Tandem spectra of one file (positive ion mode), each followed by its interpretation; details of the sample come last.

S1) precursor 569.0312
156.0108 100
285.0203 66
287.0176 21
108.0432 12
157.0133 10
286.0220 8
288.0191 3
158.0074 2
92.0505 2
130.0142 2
The ion is C20H19Cl2N8O4S2+. Likely class: Benzene and substituted derivatives. Confidence 1.00. Elutes at 216 s.
Assigned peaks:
108.0432 C6H6NO+

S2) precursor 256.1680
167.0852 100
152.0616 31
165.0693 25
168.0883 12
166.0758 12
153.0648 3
The ion is C17H22NO+. Likely class: Benzene and substituted derivatives. Confidence 1.00. Elutes at 310 s.
Assigned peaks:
167.0852 C13H11+ (C4H11NO lost)
152.0616 C12H8+•

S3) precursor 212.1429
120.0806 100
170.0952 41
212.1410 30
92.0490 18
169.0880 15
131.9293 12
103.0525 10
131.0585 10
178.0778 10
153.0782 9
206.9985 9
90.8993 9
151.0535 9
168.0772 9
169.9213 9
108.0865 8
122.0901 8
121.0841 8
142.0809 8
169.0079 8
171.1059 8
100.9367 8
Ion C15H18N+, likely [M+H]+ of C15H17N; structure open. Confidence 0.93. Elutes at 599 s.
Assigned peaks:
212.1410 precursor
170.0952 C12H12N+ (C3H6 lost)
169.0880 C12H11N+•
120.0806 C8H10N+ (C7H8 lost)
92.0490 C6H6N+
Chance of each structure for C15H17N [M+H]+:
N-phenyl-4-propan-2-ylaniline, CC(C)c1ccc(Nc2ccccc2)cc1 (0.23)
N-phenyl-3-propan-2-ylaniline, CC(C)c1cccc(Nc2ccccc2)c1 (0.03)
none of these (0.74)

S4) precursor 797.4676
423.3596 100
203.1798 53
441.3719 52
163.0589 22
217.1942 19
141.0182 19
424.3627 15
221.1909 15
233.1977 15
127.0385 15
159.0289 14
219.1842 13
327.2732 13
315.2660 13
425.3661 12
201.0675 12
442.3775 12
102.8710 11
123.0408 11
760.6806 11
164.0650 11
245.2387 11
The ion is C42H69O14+. Confidence 0.92. Elutes at 444 s.
Assigned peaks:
441.3719 C30H49O2+
423.3596 C30H47O+
315.2660 C22H35O+
217.1942 C16H25+
203.1798 C15H23+
163.0589 C6H11O5+
159.0289 C6H7O5+
141.0182 C6H5O4+
127.0385 C6H7O3+
Chance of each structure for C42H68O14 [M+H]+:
Soyasaponin III, CC1(C)CC(O)C2(C)CCC3(C)C(=CCC4C5(C)CCC(OC6OC(C(=O)O)C(O)C(O)C6OC6OC(CO)C(O)C(O)C6O)C(C)(CO)C5CCC43C)C2C1 (0.21)
CC1(C)CCC2(CO)C(O)CC3(C)C(=CCC4C5(C)CCC(OC6OC(C(=O)O)C(O)C(OC7OC(CO)C(O)C(O)C7O)C6O)C(C)(C)C5CCC43C)C2C1 (0.12)
CC1(C)CC2C3=CCC4C5(C)CCC(OC6OC(C(=O)O)C(O)C(O)C6OC6OC(CO)C(O)C(O)C6O)C(C)(CO)C5CCC4(C)C3(C)CCC2(C)CC1O (0.05)
CC1(C)CCC2(CO)C(O)CC3(C)C(=CCC4C5(C)CCC(OC6OC(C(=O)O)C(O)C(O)C6OC6OC(CO)C(O)C(O)C6O)C(C)(C)C5CCC43C)C2C1 (0.03)
none of these (0.59)

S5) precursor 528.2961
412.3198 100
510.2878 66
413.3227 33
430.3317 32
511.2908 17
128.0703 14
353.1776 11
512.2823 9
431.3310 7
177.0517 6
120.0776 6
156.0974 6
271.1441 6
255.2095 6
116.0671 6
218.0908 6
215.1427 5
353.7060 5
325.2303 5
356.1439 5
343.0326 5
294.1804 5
Ion C27H46NO7S+, likely [M+H]+ of C27H45NO7S; structure open. Likely class: Steroids and steroid derivatives. Confidence 0.92. Elutes at 278 s.
Assigned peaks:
510.2878 C27H44NO6S+ (H2O lost)
430.3317 C27H44NO3+ (H2O4S lost)
353.1776 C19H29O4S+
255.2095 C19H27+
215.1427 C15H19O+
128.0703 C6H10NO2+

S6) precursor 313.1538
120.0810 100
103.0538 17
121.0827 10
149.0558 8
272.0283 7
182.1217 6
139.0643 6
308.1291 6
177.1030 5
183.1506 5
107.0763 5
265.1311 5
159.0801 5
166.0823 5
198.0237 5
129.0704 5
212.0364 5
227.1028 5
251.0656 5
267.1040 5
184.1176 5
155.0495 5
Ion C18H21N2O3+, likely [M+H]+ of C18H20N2O3; structure open. Confidence 1.00. Elutes at 226 s.
Assigned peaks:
265.1311 C17H17N2O+ (CH4O2 lost)
159.0801 C11H11O+
155.0495 C11H7O+
129.0704 C10H9+
120.0810 C8H10N+
103.0538 C8H7+
Chance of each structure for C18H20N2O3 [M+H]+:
Phe-Phe, NC(Cc1ccccc1)C(=O)NC(Cc1ccccc1)C(=O)O (0.38)
Cc1ccc(NC(=O)NC(Cc2ccccc2)C(=O)O)cc1C (0.07)
none of these (0.55)

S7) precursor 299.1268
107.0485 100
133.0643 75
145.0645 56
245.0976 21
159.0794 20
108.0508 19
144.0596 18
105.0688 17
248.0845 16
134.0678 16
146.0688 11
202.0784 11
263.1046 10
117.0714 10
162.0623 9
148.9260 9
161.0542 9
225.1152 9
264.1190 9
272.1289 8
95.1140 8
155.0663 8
The ion is C18H19O4+. Confidence 1.00. Elutes at 358 s.
Assigned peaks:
263.1046 C18H15O2+ (2 H2O lost)
202.0784 C16H10+•
159.0794 C11H11O+
145.0645 C10H9O+
133.0643 C9H9O+
107.0485 C7H7O+
105.0688 C8H9+
Chance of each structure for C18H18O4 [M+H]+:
Enterolactone, O=C1OCC(Cc2cccc(O)c2)C1Cc1cccc(O)c1 (0.11)
3,4-bis[(4-hydroxyphenyl)methyl]oxolan-2-one, O=C1OCC(Cc2ccc(O)cc2)C1Cc1ccc(O)cc1 (0.07)
none of these (0.82)

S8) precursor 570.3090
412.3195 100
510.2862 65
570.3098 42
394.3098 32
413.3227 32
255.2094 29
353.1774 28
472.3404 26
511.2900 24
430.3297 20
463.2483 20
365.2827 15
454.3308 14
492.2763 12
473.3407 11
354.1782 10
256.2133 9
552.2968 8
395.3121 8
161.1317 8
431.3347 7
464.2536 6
Ion C29H48NO8S+, likely [M+H]+ of C29H47NO8S; structure open. Likely class: Steroids and steroid derivatives. Confidence 0.92. Elutes at 359 s.
Assigned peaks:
570.3098 precursor
552.2968 C29H46NO7S+ (H2O lost)
510.2862 C27H44NO6S+ (C2H4O2 lost)
492.2763 C27H42NO5S+ (C2H6O3 lost)
472.3404 C29H46NO4+ (H2O4S lost)
463.2483 C26H39O5S+
454.3308 C26H48NO3S+
430.3297 C27H44NO3+
412.3195 C27H42NO2+
365.2827 C26H37O+
353.1774 C19H29O4S+
255.2094 C19H27+
161.1317 C12H17+

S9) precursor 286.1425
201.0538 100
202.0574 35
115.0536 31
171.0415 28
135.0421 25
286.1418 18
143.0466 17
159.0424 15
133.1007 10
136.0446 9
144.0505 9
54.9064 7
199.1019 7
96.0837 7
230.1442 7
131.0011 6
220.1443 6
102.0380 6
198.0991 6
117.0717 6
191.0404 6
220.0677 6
The ion is C17H20NO3+. Likely class: Benzodioxoles. Confidence 1.00. Elutes at 454 s.
Assigned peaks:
286.1418 precursor
201.0538 C12H9O3+ (C5H11N lost)
159.0424 C10H7O2+
133.1007 C10H13+
115.0536 C9H7+

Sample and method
Organisms in the study include: Homo sapiens, Rattus norvegicus
Acquired on: maXis
Preparation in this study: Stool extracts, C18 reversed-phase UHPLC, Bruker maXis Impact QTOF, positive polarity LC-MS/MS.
Material: stool
Method: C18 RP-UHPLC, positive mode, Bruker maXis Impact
Project: Global Stool Dataset - C18-LC-MS/MS Positive polarity
MassIVE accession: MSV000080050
